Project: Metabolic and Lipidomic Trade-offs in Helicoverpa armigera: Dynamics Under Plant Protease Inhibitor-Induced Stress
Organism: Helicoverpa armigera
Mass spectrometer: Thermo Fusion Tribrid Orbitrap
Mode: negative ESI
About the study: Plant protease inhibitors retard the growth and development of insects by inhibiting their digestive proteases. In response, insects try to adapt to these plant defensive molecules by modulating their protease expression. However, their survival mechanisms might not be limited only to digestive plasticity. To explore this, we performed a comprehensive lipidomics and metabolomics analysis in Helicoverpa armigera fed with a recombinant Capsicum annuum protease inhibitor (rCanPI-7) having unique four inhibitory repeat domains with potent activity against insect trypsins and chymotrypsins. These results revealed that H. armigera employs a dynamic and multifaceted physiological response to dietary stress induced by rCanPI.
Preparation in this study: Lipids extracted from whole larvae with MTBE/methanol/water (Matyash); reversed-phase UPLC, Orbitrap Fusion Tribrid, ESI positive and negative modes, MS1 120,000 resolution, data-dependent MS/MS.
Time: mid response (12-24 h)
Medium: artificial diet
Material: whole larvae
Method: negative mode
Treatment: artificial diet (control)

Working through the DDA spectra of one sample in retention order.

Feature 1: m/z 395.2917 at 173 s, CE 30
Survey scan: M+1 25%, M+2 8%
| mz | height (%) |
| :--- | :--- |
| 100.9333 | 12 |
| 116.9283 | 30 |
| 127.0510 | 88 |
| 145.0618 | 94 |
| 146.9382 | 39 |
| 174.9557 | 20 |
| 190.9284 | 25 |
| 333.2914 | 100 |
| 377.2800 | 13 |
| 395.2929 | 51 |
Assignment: Ion C22H39N2O4-, likely [M-H]- of C22H40N2O4; structure open.
Peak formulas, by exact mass: 127.0510: C5H7N2O2-; 145.0618: C5H9N2O3-; 333.2914: C21H37N2O- (loss of CH2O3); 377.2800: C22H37N2O3- (loss of H2O); 395.2929: C22H39N2O4- precursor

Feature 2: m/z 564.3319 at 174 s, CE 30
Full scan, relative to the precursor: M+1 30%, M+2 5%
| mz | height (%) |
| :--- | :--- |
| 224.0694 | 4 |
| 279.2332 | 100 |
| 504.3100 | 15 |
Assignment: Ion C27H51NO9P-, likely [M+HCOO]- of C26H50NO7P; structure open. Class: Glycerophospholipids.
Peak formulas, by exact mass: 224.0694: C7H15NO5P-; 279.2332: C18H31O2-; 504.3100: C25H47NO7P- (loss of C2H4O2)

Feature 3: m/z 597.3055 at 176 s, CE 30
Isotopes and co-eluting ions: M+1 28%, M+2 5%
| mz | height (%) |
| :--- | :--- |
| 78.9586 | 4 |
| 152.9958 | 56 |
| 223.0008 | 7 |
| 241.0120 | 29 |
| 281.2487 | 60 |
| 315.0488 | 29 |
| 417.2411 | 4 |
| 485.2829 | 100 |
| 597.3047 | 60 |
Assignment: Fragments are those of a lysophosphatidylinositol. Mass fits LPI 18:1, C27H51O12P, as [M-H]-.
Peak formulas, by exact mass: 152.9958: C3H6O5P-; 223.0008: C6H8O7P-; 241.0120: C6H10O8P-; 281.2487: C18H33O2-; 315.0488: C9H16O10P-; 417.2411: C21H38O6P- (loss of C6H12O6); 597.3047: C27H50O12P- precursor

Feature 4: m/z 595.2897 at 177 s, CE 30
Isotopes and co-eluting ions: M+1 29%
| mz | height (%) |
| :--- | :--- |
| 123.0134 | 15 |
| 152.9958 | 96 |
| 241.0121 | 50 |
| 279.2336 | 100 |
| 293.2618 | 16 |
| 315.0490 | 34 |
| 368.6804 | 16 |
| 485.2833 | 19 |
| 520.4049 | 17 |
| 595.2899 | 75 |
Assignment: Level 3: LPI 18:2 | C27H49O12P | [M-H]-.
Peak formulas, by exact mass: 152.9958: C3H6O5P-; 241.0121: C6H10O8P-; 279.2336: C18H31O2-; 315.0490: C9H16O10P-; 595.2899: C27H48O12P- precursor

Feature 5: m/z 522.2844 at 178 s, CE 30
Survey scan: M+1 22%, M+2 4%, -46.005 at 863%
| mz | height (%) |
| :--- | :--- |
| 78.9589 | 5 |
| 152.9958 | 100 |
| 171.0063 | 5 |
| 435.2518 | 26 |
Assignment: Composition C24H45NO9P-; not identified further. Class: Glycerophospholipids.
Peak formulas, by exact mass: 78.9589: O3P-; 152.9958: C3H6O5P-; 171.0063: C3H8O6P-; 435.2518: C21H40O7P- (loss of C3H5NO2)

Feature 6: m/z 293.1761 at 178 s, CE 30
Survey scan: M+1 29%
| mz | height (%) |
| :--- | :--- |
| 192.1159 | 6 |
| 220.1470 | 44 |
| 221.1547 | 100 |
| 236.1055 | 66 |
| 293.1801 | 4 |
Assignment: Level 4: C15H22O2 | [M+CH3COO]-.
Peak formulas, by exact mass: 220.1470: C14H20O2-•; 221.1547: C14H21O2- (loss of C3H4O2); 236.1055: C13H16O4-•

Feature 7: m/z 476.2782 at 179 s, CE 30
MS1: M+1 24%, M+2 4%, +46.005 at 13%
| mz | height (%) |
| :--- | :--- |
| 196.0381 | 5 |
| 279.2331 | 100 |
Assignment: Ion C23H43NO7P-, likely [M-H]- of C23H44NO7P; structure open. Class: Glycerophospholipids.
Peak formulas, by exact mass: 196.0381: C5H11NO5P-; 279.2331: C18H31O2- (loss of C5H12NO5P)

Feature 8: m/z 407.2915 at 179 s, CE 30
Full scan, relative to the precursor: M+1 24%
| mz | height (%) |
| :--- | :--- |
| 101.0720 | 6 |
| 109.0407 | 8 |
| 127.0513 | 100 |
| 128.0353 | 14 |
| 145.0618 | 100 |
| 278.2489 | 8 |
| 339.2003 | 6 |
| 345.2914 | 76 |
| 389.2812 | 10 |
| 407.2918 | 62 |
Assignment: Composition C23H39N2O4-; not identified further. Class: Carboxylic acids and derivatives.
Peak formulas, by exact mass: 101.0720: C4H9N2O-; 109.0407: C5H5N2O-; 127.0513: C5H7N2O2-; 128.0353: C5H6NO3-; 145.0618: C5H9N2O3-; 278.2489: C18H32NO- (loss of C5H7NO3); 345.2914: C22H37N2O- (loss of CH2O3); 389.2812: C23H37N2O3- (loss of H2O); 407.2918: C23H39N2O4- precursor

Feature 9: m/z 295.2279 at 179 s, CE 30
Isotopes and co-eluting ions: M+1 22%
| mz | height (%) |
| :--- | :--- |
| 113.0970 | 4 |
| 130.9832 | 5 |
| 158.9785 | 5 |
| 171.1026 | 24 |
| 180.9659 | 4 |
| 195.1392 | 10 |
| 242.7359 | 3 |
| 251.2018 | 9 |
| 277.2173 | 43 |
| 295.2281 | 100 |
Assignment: Composition C18H31O3-; not identified further.
Peak formulas, by exact mass: 113.0970: C7H13O- (loss of C11H18O2); 171.1026: C9H15O3- (loss of C9H16); 195.1392: C12H19O2- (loss of C6H12O); 251.2018: C16H27O2- (loss of C2H4O); 277.2173: C18H29O2- (loss of H2O); 295.2281: C18H31O3- precursor

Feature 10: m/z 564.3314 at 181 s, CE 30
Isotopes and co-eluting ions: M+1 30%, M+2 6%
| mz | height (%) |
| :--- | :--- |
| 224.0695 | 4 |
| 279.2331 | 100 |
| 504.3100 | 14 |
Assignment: Ion C27H51NO9P-, likely [M+HCOO]- of C26H50NO7P; structure open.
Peak formulas, by exact mass: 279.2331: C18H31O2-; 504.3100: C25H47NO7P- (loss of C2H4O2)

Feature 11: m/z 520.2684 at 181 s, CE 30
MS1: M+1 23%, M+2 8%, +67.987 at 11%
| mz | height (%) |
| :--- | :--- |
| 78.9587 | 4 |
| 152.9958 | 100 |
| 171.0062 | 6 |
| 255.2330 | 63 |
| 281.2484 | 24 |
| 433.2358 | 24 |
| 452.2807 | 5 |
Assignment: Composition C24H43NO9P-; not identified further. Class: Glycerophospholipids.
Peak formulas, by exact mass: 78.9587: O3P-; 152.9958: C3H6O5P-; 171.0062: C3H8O6P-; 255.2330: C16H31O2-; 281.2484: C18H33O2-; 433.2358: C21H38O7P- (loss of C3H5NO2)

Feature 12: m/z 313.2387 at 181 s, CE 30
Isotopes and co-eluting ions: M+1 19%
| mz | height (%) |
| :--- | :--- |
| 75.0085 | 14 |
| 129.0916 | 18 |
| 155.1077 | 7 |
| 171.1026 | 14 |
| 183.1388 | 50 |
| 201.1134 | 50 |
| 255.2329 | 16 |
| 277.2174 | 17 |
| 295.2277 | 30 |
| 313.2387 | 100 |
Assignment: Ion C18H33O4-, likely [M-H]- of C18H34O4; structure open.
Peak formulas, by exact mass: 75.0085: C2H3O3-; 129.0916: C7H13O2- (loss of C11H20O2); 155.1077: C9H15O2- (loss of C9H18O2); 171.1026: C9H15O3- (loss of C9H18O); 183.1388: C11H19O2- (loss of C7H14O2); 201.1134: C10H17O4- (loss of C8H16); 255.2329: C16H31O2- (loss of C2H2O2); 277.2174: C18H29O2- (loss of 2 H2O); 295.2277: C18H31O3- (loss of H2O); 313.2387: C18H33O4- precursor

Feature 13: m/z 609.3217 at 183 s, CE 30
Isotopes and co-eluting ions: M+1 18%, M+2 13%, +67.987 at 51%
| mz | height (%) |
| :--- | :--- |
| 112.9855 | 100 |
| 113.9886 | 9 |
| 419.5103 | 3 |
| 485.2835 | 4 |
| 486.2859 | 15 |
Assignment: No annotation.

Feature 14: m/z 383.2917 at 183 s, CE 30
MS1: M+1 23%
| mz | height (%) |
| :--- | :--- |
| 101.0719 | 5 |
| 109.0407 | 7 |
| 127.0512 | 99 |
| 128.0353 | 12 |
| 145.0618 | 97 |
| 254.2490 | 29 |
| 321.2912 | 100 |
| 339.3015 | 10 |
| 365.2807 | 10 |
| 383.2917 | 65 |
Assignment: Composition C21H39N2O4-; not identified further.
Peak formulas, by exact mass: 101.0719: C4H9N2O-; 109.0407: C5H5N2O-; 127.0512: C5H7N2O2-; 128.0353: C5H6NO3-; 145.0618: C5H9N2O3-; 254.2490: C16H32NO- (loss of C5H7NO3); 321.2912: C20H37N2O- (loss of CH2O3); 339.3015: C20H39N2O2- (loss of CO2); 365.2807: C21H37N2O3- (loss of H2O); 383.2917: C21H39N2O4- precursor

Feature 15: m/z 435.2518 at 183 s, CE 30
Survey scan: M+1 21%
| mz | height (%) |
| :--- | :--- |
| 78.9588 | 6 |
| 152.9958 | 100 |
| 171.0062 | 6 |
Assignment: Composition C21H40O7P-; not identified further. May be an in-source fragment.
Peak formulas, by exact mass: 78.9588: O3P-; 152.9958: C3H6O5P-; 171.0062: C3H8O6P-

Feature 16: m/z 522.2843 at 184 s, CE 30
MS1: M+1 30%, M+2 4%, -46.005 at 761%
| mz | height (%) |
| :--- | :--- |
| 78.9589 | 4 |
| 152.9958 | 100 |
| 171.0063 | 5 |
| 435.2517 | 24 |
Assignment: Composition C24H45NO9P-; not identified further. Class: Glycerophospholipids.
Peak formulas, by exact mass: 78.9589: O3P-; 152.9958: C3H6O5P-; 171.0063: C3H8O6P-; 435.2517: C21H40O7P- (loss of C3H5NO2)

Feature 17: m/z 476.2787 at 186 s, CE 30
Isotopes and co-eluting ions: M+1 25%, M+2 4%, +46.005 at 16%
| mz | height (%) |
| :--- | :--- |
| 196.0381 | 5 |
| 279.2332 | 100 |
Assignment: Ion C23H43NO7P-, likely [M-H]- of C23H44NO7P; structure open. Class: Glycerophospholipids.
Peak formulas, by exact mass: 196.0381: C5H11NO5P-; 279.2332: C18H31O2- (loss of C5H12NO5P)

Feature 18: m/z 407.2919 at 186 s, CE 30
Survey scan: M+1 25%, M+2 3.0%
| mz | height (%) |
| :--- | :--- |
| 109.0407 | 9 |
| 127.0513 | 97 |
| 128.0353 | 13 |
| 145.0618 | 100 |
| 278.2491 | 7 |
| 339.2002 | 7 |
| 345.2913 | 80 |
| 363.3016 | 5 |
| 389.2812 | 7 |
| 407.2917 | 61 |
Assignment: Composition C23H39N2O4-; not identified further.
Peak formulas, by exact mass: 109.0407: C5H5N2O-; 127.0513: C5H7N2O2-; 128.0353: C5H6NO3-; 145.0618: C5H9N2O3-; 278.2491: C18H32NO- (loss of C5H7NO3); 345.2913: C22H37N2O- (loss of CH2O3); 363.3016: C22H39N2O2- (loss of CO2); 389.2812: C23H37N2O3- (loss of H2O); 407.2917: C23H39N2O4- precursor

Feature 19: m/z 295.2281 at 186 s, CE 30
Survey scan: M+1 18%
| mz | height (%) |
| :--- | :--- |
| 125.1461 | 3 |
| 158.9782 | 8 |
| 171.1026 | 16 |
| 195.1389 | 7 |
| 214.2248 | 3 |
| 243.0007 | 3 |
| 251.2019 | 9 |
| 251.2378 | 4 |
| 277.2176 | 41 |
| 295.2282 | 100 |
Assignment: Composition C18H31O3-; not identified further.
Peak formulas, by exact mass: 171.1026: C9H15O3- (loss of C9H16); 195.1389: C12H19O2- (loss of C6H12O); 251.2019: C16H27O2- (loss of C2H4O); 251.2378: C17H31O- (loss of CO2); 277.2176: C18H29O2- (loss of H2O); 295.2282: C18H31O3- precursor

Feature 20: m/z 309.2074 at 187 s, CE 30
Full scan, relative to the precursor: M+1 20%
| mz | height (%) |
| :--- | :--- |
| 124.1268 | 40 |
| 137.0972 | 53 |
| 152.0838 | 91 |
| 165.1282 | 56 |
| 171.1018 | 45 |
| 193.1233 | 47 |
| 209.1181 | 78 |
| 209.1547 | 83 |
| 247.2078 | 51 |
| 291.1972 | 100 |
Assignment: Composition C18H29O4-; not identified further.
Peak formulas, by exact mass: 137.0972: C9H13O- (loss of C9H16O3); 152.0838: C9H12O2-•; 165.1282: C11H17O- (loss of C7H12O3); 171.1018: C9H15O3- (loss of C9H14O); 193.1233: C12H17O2- (loss of C6H12O2); 209.1181: C12H17O3- (loss of C6H12O); 209.1547: C13H21O2- (loss of C5H8O2); 247.2078: C17H27O- (loss of CH2O3); 291.1972: C18H27O3- (loss of H2O)

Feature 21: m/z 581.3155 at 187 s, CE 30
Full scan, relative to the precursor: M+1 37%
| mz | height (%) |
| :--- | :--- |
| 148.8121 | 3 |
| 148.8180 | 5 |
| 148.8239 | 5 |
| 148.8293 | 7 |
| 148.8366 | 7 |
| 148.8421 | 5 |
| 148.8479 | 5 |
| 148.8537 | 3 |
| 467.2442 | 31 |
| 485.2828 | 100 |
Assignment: Not annotated.

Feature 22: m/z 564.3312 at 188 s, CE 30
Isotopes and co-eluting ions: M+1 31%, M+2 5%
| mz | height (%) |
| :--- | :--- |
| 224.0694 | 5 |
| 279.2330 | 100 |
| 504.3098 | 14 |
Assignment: Ion C27H51NO9P-, likely [M+HCOO]- of C26H50NO7P; structure open.
Peak formulas, by exact mass: 224.0694: C7H15NO5P-; 279.2330: C18H31O2-; 504.3098: C25H47NO7P- (loss of C2H4O2)

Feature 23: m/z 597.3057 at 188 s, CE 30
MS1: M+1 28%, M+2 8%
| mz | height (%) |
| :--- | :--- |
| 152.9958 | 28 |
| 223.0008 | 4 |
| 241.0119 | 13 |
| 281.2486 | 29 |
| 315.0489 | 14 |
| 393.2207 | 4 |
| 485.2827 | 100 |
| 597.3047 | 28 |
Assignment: [M-H]- of LPI 18:1, C27H51O12P (rule-based lipid annotation). The chain is known only by its carbons and double bonds.
Peak formulas, by exact mass: 152.9958: C3H6O5P-; 223.0008: C6H8O7P-; 241.0119: C6H10O8P-; 281.2486: C18H33O2-; 315.0489: C9H16O10P-; 597.3047: C27H50O12P- precursor

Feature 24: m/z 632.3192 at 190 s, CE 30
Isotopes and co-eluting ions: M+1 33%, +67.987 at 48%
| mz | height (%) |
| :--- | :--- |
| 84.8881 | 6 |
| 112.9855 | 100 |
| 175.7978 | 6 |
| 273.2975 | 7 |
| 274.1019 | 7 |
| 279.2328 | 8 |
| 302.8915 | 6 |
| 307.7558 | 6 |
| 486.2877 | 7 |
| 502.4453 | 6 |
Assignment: Composition C28H52NNaO11P-; not identified further. Another ion of the same compound would help confirm this.
Peak formulas, by exact mass: 112.9855: C2H2NaO4-; 279.2328: C18H31O2-

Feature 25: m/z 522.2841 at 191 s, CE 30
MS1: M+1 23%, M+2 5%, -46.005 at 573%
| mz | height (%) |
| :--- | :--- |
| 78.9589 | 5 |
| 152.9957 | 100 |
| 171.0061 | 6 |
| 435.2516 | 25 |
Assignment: Composition C24H45NO9P-; not identified further.
Peak formulas, by exact mass: 78.9589: O3P-; 152.9957: C3H6O5P-; 171.0061: C3H8O6P-; 435.2516: C21H40O7P- (loss of C3H5NO2)

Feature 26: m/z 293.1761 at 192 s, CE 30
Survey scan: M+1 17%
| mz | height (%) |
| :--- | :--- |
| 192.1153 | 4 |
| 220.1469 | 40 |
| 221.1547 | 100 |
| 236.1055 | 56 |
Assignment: Precursor ion composition C17H25O4-; no structure assigned.
Peak formulas, by exact mass: 220.1469: C14H20O2-•; 221.1547: C14H21O2- (loss of C3H4O2); 236.1055: C13H16O4-•

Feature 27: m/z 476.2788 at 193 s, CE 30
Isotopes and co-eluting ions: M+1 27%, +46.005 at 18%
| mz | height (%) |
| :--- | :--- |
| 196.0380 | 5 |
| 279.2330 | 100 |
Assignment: Ion C23H43NO7P-, likely [M-H]- of C23H44NO7P; structure open.
Peak formulas, by exact mass: 196.0380: C5H11NO5P-; 279.2330: C18H31O2- (loss of C5H12NO5P)

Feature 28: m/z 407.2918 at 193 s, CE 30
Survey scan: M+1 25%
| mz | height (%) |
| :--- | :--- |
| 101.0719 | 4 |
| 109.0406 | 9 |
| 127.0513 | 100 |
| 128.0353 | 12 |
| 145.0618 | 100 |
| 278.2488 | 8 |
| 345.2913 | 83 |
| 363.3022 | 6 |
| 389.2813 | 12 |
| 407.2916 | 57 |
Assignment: Ion C23H39N2O4-, likely [M-H]- of C23H40N2O4; structure open. Class: Carboxylic acids and derivatives.
Peak formulas, by exact mass: 101.0719: C4H9N2O-; 109.0406: C5H5N2O-; 127.0513: C5H7N2O2-; 128.0353: C5H6NO3-; 145.0618: C5H9N2O3-; 278.2488: C18H32NO- (loss of C5H7NO3); 345.2913: C22H37N2O- (loss of CH2O3); 363.3022: C22H39N2O2- (loss of CO2); 389.2813: C23H37N2O3- (loss of H2O); 407.2916: C23H39N2O4- precursor

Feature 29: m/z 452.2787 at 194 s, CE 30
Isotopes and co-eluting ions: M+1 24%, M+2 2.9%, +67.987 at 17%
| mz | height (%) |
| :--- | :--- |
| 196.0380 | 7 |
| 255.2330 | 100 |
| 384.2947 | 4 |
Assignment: Lipid: LPE 16:0 (C21H44NO7P, [M-H]-). The spectrum gives chain length, not branching or attachment site.
Peak formulas, by exact mass: 196.0380: C5H11NO5P-; 255.2330: C16H31O2- (loss of C5H12NO5P)

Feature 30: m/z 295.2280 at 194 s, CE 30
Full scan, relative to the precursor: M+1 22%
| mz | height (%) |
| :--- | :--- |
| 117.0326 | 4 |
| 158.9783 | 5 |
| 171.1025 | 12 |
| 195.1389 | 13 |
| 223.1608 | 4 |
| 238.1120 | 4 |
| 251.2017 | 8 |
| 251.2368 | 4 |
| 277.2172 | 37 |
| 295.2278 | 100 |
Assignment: Composition C18H31O3-; not identified further.
Peak formulas, by exact mass: 171.1025: C9H15O3- (loss of C9H16); 195.1389: C12H19O2- (loss of C6H12O); 251.2017: C16H27O2- (loss of C2H4O); 251.2368: C17H31O- (loss of CO2); 277.2172: C18H29O2- (loss of H2O); 295.2278: C18H31O3- precursor

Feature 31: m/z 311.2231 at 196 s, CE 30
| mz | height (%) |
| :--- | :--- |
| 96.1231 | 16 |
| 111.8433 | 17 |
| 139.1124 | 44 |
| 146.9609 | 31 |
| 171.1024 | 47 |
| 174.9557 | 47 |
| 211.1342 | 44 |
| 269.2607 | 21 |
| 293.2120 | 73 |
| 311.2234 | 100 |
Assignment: Composition C18H31O4-; not identified further. May be an in-source fragment.
Peak formulas, by exact mass: 139.1124: C9H15O- (loss of C9H16O3); 171.1024: C9H15O3- (loss of C9H16O); 211.1342: C12H19O3- (loss of C6H12O); 293.2120: C18H29O3- (loss of H2O); 311.2234: C18H31O4- precursor

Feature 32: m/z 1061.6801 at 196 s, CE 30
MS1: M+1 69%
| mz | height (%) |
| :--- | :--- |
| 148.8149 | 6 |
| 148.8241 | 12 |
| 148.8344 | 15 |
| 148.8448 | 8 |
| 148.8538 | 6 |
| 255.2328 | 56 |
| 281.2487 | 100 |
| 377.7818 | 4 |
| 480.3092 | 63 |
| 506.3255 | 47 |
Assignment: Not annotated.

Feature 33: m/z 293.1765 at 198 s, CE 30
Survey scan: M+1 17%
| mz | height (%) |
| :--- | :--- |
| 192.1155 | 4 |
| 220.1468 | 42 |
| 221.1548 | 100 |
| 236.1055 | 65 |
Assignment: The ion is best explained as C17H25O4-.
Peak formulas, by exact mass: 220.1468: C14H20O2-•; 221.1548: C14H21O2- (loss of C3H4O2); 236.1055: C13H16O4-•

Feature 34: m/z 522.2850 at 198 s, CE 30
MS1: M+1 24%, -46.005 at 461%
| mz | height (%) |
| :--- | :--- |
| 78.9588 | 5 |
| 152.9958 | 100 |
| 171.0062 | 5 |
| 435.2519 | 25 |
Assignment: Composition C24H45NO9P-; not identified further.
Peak formulas, by exact mass: 78.9588: O3P-; 152.9958: C3H6O5P-; 171.0062: C3H8O6P-; 435.2519: C21H40O7P- (loss of C3H5NO2)

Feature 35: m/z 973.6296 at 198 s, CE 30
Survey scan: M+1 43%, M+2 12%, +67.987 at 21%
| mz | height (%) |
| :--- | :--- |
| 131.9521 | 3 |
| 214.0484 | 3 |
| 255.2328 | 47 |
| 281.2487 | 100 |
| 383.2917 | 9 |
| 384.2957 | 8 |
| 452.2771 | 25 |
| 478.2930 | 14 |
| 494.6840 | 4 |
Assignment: Not annotated.

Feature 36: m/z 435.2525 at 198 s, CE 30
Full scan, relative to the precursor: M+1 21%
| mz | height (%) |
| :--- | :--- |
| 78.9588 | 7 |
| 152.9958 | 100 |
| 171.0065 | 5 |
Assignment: Composition C21H40O7P-; not identified further. Class: Glycerophospholipids. May be an in-source fragment.
Peak formulas, by exact mass: 78.9588: O3P-; 152.9958: C3H6O5P-; 171.0065: C3H8O6P-

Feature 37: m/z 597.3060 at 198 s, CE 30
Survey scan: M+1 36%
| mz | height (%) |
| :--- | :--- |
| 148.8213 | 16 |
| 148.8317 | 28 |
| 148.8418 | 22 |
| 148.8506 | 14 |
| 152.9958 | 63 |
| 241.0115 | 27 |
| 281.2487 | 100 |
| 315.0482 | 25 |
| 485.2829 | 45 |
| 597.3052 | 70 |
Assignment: LPI 18:1, C27H51O12P, [M-H]-; lysophosphatidylinositol by its class-specific fragments.
Peak formulas, by exact mass: 152.9958: C3H6O5P-; 241.0115: C6H10O8P-; 281.2487: C18H33O2-; 315.0482: C9H16O10P-; 597.3052: C27H50O12P- precursor

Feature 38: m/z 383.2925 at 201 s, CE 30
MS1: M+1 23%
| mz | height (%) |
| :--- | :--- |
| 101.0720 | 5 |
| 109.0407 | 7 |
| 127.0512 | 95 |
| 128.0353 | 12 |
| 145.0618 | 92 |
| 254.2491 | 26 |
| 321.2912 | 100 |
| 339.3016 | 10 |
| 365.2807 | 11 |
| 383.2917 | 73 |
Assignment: Composition C21H39N2O4-; not identified further.
Peak formulas, by exact mass: 101.0720: C4H9N2O-; 109.0407: C5H5N2O-; 127.0512: C5H7N2O2-; 128.0353: C5H6NO3-; 145.0618: C5H9N2O3-; 254.2491: C16H32NO- (loss of C5H7NO3); 321.2912: C20H37N2O- (loss of CH2O3); 339.3016: C20H39N2O2- (loss of CO2); 365.2807: C21H37N2O3- (loss of H2O); 383.2917: C21H39N2O4- precursor
